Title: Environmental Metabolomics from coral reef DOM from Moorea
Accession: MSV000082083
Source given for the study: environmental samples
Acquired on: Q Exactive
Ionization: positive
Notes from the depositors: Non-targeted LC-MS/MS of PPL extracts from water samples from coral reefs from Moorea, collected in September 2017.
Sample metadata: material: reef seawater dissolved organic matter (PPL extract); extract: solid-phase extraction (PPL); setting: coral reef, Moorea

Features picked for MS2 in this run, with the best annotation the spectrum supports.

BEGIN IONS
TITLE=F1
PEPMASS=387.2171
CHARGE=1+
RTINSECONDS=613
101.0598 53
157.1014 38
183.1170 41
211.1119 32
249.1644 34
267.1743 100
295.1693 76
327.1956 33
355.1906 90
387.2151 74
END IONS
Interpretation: Formula only (level 4): ion C23H31O5+; adduct uncertain.
Annotated peaks: 387.2151 precursor; 355.1906 C22H27O4+ loss of CH4O; 327.1956 C21H27O3+ loss of C2H4O2; 295.1693 C20H23O2+ loss of C3H8O3; 267.1743 C19H23O+ loss of C4H8O4; 249.1644 C19H21+ loss of C4H10O5; 211.1119 C15H15O+ loss of C8H16O4; 183.1170 C14H15+; 157.1014 C12H13+; 101.0598 C5H9O2+

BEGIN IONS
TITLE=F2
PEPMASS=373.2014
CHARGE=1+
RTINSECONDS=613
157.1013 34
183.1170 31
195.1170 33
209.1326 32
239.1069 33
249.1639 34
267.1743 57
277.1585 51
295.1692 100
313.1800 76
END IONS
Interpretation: The ion is C22H29O5+.
Annotated peaks: 313.1800 C20H25O3+ loss of C2H4O2; 295.1692 C20H23O2+ loss of C2H6O3; 277.1585 C20H21O+ loss of C2H8O4; 267.1743 C19H23O+ loss of C3H6O4; 249.1639 C19H21+ loss of C3H8O5; 239.1069 C16H15O2+ loss of C6H14O3; 209.1326 C16H17+ loss of C6H12O5; 195.1170 C15H15+ loss of C7H14O5; 183.1170 C14H15+ loss of C8H14O5; 157.1013 C12H13+

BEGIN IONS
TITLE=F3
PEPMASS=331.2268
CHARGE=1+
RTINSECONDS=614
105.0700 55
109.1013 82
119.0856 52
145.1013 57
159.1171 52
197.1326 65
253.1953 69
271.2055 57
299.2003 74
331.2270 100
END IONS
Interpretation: The ion is C21H31O3+.
Annotated peaks: 331.2270 precursor; 299.2003 C20H27O2+ loss of CH4O; 271.2055 C19H27O+ loss of C2H4O2; 253.1953 C19H25+ loss of C2H6O3; 197.1326 C15H17+ loss of C6H14O3; 159.1171 C12H15+ loss of C9H16O3; 119.0856 C9H11+; 109.1013 C8H13+; 105.0700 C8H9+

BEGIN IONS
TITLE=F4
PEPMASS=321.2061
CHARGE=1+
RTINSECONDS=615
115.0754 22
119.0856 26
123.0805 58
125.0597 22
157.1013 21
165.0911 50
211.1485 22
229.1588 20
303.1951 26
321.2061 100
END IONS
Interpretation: The ion is C19H29O4+.
Annotated peaks: 321.2061 precursor; 303.1951 C19H27O3+ loss of H2O; 229.1588 C16H21O+ loss of C3H8O3; 211.1485 C16H19+ loss of C3H10O4; 165.0911 C10H13O2+ loss of C9H16O2; 157.1013 C12H13+ loss of C7H16O4; 125.0597 C7H9O2+ loss of C12H20O2; 123.0805 C8H11O+ loss of C11H18O3; 119.0856 C9H11+; 115.0754 C6H11O2+

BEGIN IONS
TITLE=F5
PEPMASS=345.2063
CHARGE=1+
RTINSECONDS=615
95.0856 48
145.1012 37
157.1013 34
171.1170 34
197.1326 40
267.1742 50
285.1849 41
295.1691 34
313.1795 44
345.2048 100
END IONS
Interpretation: The ion is C21H29O4+.
Annotated peaks: 345.2048 precursor; 313.1795 C20H25O3+ loss of CH4O; 295.1691 C20H23O2+ loss of CH6O2; 285.1849 C19H25O2+ loss of C2H4O2; 267.1742 C19H23O+ loss of C2H6O3; 197.1326 C15H17+ loss of C6H12O4; 171.1170 C13H15+ loss of C8H14O4; 157.1013 C12H13+ loss of C9H16O4; 95.0856 C7H11+
